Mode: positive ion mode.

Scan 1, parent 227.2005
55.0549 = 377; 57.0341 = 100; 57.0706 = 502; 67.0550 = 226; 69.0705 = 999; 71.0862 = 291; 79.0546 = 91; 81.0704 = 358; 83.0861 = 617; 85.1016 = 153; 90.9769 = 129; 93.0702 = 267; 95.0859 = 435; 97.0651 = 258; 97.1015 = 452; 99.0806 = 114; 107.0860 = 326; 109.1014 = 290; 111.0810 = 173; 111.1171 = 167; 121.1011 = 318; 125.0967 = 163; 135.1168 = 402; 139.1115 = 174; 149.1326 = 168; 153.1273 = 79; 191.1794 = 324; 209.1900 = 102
Composition C14H27O2+; not identified further. Confidence 1.00. Elutes at 654 s.
Peaks: 55.0549 C4H7+; 57.0341 C3H5O+; 57.0706 C4H9+; 67.0550 C5H7+; 69.0705 C5H9+; 71.0862 C5H11+; 79.0546 C6H7+; 81.0704 C6H9+; 83.0861 C6H11+; 85.1016 C6H13+; 93.0702 C7H9+; 95.0859 C7H11+; 97.0651 C6H9O+; 97.1015 C7H13+; 99.0806 C6H11O+; 107.0860 C8H11+; 109.1014 C8H13+; 111.0810 C7H11O+; 111.1171 C8H15+; 121.1011 C9H13+; 125.0967 C8H13O+; 139.1115 C9H15O+ loss of C5H12O; 149.1326 C11H17+ loss of C3H10O2; 153.1273 C10H17O+ loss of C4H10O; 191.1794 C14H23+ loss of 2 H2O; 209.1900 C14H25O+ loss of H2O

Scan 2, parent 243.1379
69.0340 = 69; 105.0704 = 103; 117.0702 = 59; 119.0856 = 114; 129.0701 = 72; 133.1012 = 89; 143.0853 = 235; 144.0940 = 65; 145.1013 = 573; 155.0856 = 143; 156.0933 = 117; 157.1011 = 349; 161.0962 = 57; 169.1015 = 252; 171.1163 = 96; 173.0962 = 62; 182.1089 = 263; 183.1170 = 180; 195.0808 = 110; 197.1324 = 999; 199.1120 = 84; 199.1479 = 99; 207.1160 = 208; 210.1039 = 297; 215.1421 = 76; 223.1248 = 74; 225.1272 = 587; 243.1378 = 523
Composition C16H19O2+; not identified further. Confidence 1.00. Elutes at 657 s.
Peaks: 69.0340 C4H5O+; 105.0704 C8H9+; 117.0702 C9H9+; 119.0856 C9H11+; 129.0701 C10H9+; 133.1012 C10H13+; 143.0853 C11H11+; 145.1013 C11H13+ loss of C5H6O2; 155.0856 C12H11+ loss of C4H8O2; 156.0933 C12H12+•; 157.1011 C12H13+ loss of C4H6O2; 161.0962 C11H13O+ loss of C5H6O; 169.1015 C13H13+ loss of C3H6O2; 173.0962 C12H13O+ loss of C4H6O; 182.1089 C14H14+•; 183.1170 C14H15+ loss of C2H4O2; 195.0808 C14H11O+ loss of C2H8O; 197.1324 C15H17+ loss of CH2O2; 199.1120 C14H15O+ loss of C2H4O; 199.1479 C15H19+ loss of CO2; 210.1039 C15H14O+•; 225.1272 C16H17O+ loss of H2O; 243.1378 C16H19O2+ (precursor)

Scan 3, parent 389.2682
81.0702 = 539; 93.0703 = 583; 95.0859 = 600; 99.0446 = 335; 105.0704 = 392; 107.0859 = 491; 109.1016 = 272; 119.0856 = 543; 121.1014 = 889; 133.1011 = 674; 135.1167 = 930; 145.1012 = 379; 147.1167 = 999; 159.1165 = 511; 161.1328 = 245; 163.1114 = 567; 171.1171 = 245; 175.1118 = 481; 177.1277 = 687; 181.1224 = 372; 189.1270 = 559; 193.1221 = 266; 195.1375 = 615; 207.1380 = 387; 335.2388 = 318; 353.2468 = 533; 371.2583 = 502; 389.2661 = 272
Composition C24H37O4+; not identified further. Likely class: Steroids and steroid derivatives. Confidence 1.00. Elutes at 668 s.
Peaks: 81.0702 C6H9+; 93.0703 C7H9+; 95.0859 C7H11+; 99.0446 C5H7O2+; 105.0704 C8H9+; 107.0859 C8H11+; 109.1016 C8H13+; 119.0856 C9H11+; 121.1014 C9H13+; 133.1011 C10H13+; 135.1167 C10H15+; 145.1012 C11H13+; 147.1167 C11H15+; 159.1165 C12H15+; 161.1328 C12H17+; 163.1114 C11H15O+; 171.1171 C13H15+; 175.1118 C12H15O+; 177.1277 C12H17O+; 181.1224 C11H17O2+; 189.1270 C13H17O+; 193.1221 C12H17O2+; 195.1375 C12H19O2+; 207.1380 C13H19O2+; 335.2388 C24H31O+ loss of 3 H2O; 371.2583 C24H35O3+ loss of H2O; 389.2661 C24H37O4+ (precursor)

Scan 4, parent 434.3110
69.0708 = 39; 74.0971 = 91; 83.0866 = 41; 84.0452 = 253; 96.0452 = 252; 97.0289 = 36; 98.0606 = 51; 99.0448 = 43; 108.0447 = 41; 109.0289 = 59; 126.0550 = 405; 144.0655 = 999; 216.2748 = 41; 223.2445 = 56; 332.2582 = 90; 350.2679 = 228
Ion C22H44NO7+, likely [M+H]+ of C22H43NO7; structure open. Likely class: Organooxygen compounds. Confidence 0.99. Elutes at 656 s.
Peaks: 74.0971 C4H12N+; 83.0866 C6H11+; 84.0452 C4H6NO+; 96.0452 C5H6NO+; 98.0606 C5H8NO+; 99.0448 C5H7O2+; 108.0447 C6H6NO+; 109.0289 C6H5O2+; 126.0550 C6H8NO2+; 144.0655 C6H10NO3+
Candidates for C22H43NO7 [M+H]+, with the chance of each: 8% CCCCCCCCCCCCCC(O)CC(=O)NC1C(O)OC(CO)C(O)C1O (in silico); 7% CCCCCCCCCCCCCC(O)CC(=O)NC(C=O)C(O)C(O)C(O)CO (in silico); 85% not listed

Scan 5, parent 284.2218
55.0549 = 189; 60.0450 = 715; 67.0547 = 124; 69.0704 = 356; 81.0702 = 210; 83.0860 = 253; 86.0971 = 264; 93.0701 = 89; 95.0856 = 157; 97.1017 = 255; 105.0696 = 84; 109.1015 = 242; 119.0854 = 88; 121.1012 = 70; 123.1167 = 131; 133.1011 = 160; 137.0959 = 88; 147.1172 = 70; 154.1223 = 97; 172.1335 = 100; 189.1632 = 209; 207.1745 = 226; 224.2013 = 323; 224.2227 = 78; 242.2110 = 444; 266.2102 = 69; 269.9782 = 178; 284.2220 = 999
Composition C16H30NO3+; not identified further. Confidence 0.99. Elutes at 669 s.
Peaks: 55.0549 C4H7+; 60.0450 C2H6NO+; 67.0547 C5H7+; 69.0704 C5H9+; 81.0702 C6H9+; 83.0860 C6H11+; 86.0971 C5H12N+; 93.0701 C7H9+; 95.0856 C7H11+; 97.1017 C7H13+; 105.0696 C8H9+; 109.1015 C8H13+; 119.0854 C9H11+; 121.1012 C9H13+; 123.1167 C9H15+; 133.1011 C10H13+; 137.0959 C9H13O+; 147.1172 C11H15+; 154.1223 C9H16NO+; 172.1335 C9H18NO2+; 207.1745 C14H23O+ loss of C2H7NO2; 224.2013 C14H26NO+ loss of C2H4O2; 284.2220 C16H30NO3+ (precursor)

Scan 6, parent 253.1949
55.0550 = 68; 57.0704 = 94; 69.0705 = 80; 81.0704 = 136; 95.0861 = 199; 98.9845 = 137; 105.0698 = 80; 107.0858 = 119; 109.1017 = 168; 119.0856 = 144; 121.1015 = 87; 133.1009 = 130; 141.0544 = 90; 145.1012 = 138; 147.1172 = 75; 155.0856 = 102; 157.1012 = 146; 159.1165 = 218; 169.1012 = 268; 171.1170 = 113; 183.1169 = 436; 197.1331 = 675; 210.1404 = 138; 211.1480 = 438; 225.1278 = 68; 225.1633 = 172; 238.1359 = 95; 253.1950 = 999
Composition C19H25+; not identified further. Confidence 0.98. Elutes at 656 s.
Peaks: 55.0550 C4H7+; 57.0704 C4H9+; 69.0705 C5H9+; 81.0704 C6H9+; 95.0861 C7H11+; 105.0698 C8H9+; 107.0858 C8H11+; 109.1017 C8H13+; 119.0856 C9H11+; 121.1015 C9H13+; 133.1009 C10H13+; 145.1012 C11H13+; 147.1172 C11H15+; 155.0856 C12H11+ loss of C7H14; 157.1012 C12H13+ loss of C7H12; 159.1165 C12H15+ loss of C7H10; 169.1012 C13H13+ loss of C6H12; 171.1170 C13H15+ loss of C6H10; 183.1169 C14H15+ loss of C5H10; 197.1331 C15H17+ loss of C4H8; 210.1404 C16H18+•; 211.1480 C16H19+ loss of C3H6; 253.1950 C19H25+ (precursor)

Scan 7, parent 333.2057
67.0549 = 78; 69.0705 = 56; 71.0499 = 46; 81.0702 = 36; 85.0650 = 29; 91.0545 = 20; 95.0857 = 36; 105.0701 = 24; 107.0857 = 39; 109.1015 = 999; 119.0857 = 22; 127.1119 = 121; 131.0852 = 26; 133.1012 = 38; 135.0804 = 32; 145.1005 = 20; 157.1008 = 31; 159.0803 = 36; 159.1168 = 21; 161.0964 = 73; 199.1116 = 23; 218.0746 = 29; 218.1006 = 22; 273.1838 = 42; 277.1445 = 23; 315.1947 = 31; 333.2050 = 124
Composition C20H29O4+; not identified further. Confidence 0.99. Elutes at 658 s.
Peaks: 67.0549 C5H7+; 69.0705 C5H9+; 71.0499 C4H7O+; 109.1015 C8H13+; 127.1119 C8H15O+; 161.0964 C11H13O+; 333.2050 C20H29O4+ (precursor)

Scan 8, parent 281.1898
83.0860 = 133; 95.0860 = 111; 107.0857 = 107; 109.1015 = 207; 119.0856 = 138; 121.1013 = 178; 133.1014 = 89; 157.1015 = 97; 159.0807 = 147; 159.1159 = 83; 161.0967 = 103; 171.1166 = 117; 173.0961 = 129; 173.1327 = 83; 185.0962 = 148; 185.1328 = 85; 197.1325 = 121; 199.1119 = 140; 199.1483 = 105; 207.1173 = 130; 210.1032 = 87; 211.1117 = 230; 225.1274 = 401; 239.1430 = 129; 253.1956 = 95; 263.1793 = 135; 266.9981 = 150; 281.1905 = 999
Composition C20H25O+; not identified further. Confidence 0.99. Elutes at 655 s.
Peaks: 83.0860 C6H11+; 95.0860 C7H11+; 107.0857 C8H11+; 109.1015 C8H13+; 119.0856 C9H11+; 121.1013 C9H13+; 133.1014 C10H13+; 157.1015 C12H13+; 159.0807 C11H11O+; 161.0967 C11H13O+; 171.1166 C13H15+; 173.0961 C12H13O+; 173.1327 C13H17+; 185.0962 C13H13O+ loss of C7H12; 185.1328 C14H17+ loss of C6H8O; 197.1325 C15H17+ loss of C5H8O; 199.1119 C14H15O+ loss of C6H10; 199.1483 C15H19+ loss of C5H6O; 207.1173 C16H15+ loss of C4H10O; 211.1117 C15H15O+ loss of C5H10; 225.1274 C16H17O+ loss of C4H8; 239.1430 C17H19O+ loss of C3H6; 253.1956 C19H25+ loss of CO; 263.1793 C20H23+ loss of H2O; 281.1905 C20H25O+ (precursor)

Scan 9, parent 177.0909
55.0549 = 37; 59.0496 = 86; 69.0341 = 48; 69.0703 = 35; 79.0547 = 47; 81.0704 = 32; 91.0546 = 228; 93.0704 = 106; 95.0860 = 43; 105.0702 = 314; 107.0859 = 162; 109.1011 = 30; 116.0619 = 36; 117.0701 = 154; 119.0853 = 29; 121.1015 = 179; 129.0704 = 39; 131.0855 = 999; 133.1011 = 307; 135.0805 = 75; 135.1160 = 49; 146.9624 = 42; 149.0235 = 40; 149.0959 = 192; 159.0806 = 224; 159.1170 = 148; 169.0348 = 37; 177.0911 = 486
Composition C11H13O2+; not identified further. Confidence 1.00. Elutes at 668 s.
Peaks: 59.0496 C3H7O+; 69.0341 C4H5O+; 79.0547 C6H7+ loss of C5H6O2; 91.0546 C7H7+ loss of C4H6O2; 93.0704 C7H9+ loss of C4H4O2; 95.0860 C7H11+ loss of C4H2O2; 105.0702 C8H9+ loss of C3H4O2; 107.0859 C8H11+ loss of C3H2O2; 117.0701 C9H9+ loss of C2H4O2; 121.1015 C9H13+ loss of C2O2; 131.0855 C10H11+ loss of CH2O2; 133.1011 C10H13+ loss of CO2; 135.0805 C9H11O+ loss of C2H2O; 149.0959 C10H13O+ loss of CO; 159.0806 C11H11O+ loss of H2O; 177.0911 C11H13O2+ (precursor)

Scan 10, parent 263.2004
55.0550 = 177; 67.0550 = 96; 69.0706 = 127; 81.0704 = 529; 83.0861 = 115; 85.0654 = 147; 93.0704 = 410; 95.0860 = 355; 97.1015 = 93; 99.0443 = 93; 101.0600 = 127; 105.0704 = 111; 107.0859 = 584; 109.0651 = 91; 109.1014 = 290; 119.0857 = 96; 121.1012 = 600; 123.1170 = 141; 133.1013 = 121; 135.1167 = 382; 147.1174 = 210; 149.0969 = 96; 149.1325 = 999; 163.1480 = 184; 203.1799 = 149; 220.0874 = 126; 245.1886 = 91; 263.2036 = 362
Composition C17H27O2+; not identified further. Confidence 1.00. Elutes at 654 s.
Peaks: 55.0550 C4H7+; 67.0550 C5H7+; 69.0706 C5H9+; 81.0704 C6H9+; 83.0861 C6H11+; 85.0654 C5H9O+; 93.0704 C7H9+; 95.0860 C7H11+; 97.1015 C7H13+; 99.0443 C5H7O2+; 101.0600 C5H9O2+; 105.0704 C8H9+; 107.0859 C8H11+; 109.0651 C7H9O+; 109.1014 C8H13+; 119.0857 C9H11+; 121.1012 C9H13+; 123.1170 C9H15+; 133.1013 C10H13+; 135.1167 C10H15+; 147.1174 C11H15+; 149.0969 C10H13O+; 149.1325 C11H17+; 163.1480 C12H19+; 203.1799 C15H23+ loss of C2H4O2; 263.2036 C17H27O2+ (precursor)

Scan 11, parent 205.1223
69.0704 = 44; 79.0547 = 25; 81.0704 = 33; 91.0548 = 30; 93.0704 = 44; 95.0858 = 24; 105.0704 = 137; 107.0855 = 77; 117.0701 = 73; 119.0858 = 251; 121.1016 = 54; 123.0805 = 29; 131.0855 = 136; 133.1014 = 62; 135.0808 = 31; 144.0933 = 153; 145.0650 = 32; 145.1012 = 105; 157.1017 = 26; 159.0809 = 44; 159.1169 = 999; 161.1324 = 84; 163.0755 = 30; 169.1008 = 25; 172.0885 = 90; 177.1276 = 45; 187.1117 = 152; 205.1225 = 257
Composition C13H17O2+; not identified further. Confidence 1.00. Elutes at 655 s.
Peaks: 69.0704 C5H9+; 93.0704 C7H9+; 105.0704 C8H9+; 107.0855 C8H11+ loss of C5H6O2; 117.0701 C9H9+ loss of C4H8O2; 119.0858 C9H11+ loss of C4H6O2; 121.1016 C9H13+ loss of C4H4O2; 131.0855 C10H11+ loss of C3H6O2; 133.1014 C10H13+ loss of C3H4O2; 144.0933 C11H12+•; 145.1012 C11H13+ loss of C2H4O2; 159.0809 C11H11O+ loss of C2H6O; 159.1169 C12H15+ loss of CH2O2; 161.1324 C12H17+ loss of CO2; 177.1276 C12H17O+ loss of CO; 187.1117 C13H15O+ loss of H2O; 205.1225 C13H17O2+ (precursor)

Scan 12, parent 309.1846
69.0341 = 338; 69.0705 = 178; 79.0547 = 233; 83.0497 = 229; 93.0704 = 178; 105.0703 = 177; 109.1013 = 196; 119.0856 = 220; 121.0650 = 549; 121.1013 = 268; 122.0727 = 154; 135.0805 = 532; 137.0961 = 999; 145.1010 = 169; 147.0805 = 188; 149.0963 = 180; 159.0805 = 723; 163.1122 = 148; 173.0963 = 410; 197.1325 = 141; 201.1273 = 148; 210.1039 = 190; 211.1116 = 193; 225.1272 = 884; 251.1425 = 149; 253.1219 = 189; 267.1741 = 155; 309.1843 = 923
Composition C21H25O2+; not identified further. Confidence 0.94. Elutes at 670 s.
Peaks: 69.0341 C4H5O+; 69.0705 C5H9+; 79.0547 C6H7+; 83.0497 C5H7O+; 93.0704 C7H9+; 105.0703 C8H9+; 109.1013 C8H13+; 119.0856 C9H11+; 121.0650 C8H9O+; 121.1013 C9H13+; 122.0727 C8H10O+•; 135.0805 C9H11O+; 137.0961 C9H13O+; 145.1010 C11H13+; 147.0805 C10H11O+; 149.0963 C10H13O+; 159.0805 C11H11O+; 163.1122 C11H15O+; 173.0963 C12H13O+; 197.1325 C15H17+; 201.1273 C14H17O+; 210.1039 C15H14O+•; 211.1116 C15H15O+ loss of C6H10O; 225.1272 C16H17O+ loss of C5H8O; 267.1741 C19H23O+ loss of C2H2O; 309.1843 C21H25O2+ (precursor)

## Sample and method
Organism or sample type: Synechococcus elongatus PCC 7942
MS platform: Q Exactive HF
Extract: solid phase extraction
Material: culture supernatant
Setting: shaking flask culture
Project: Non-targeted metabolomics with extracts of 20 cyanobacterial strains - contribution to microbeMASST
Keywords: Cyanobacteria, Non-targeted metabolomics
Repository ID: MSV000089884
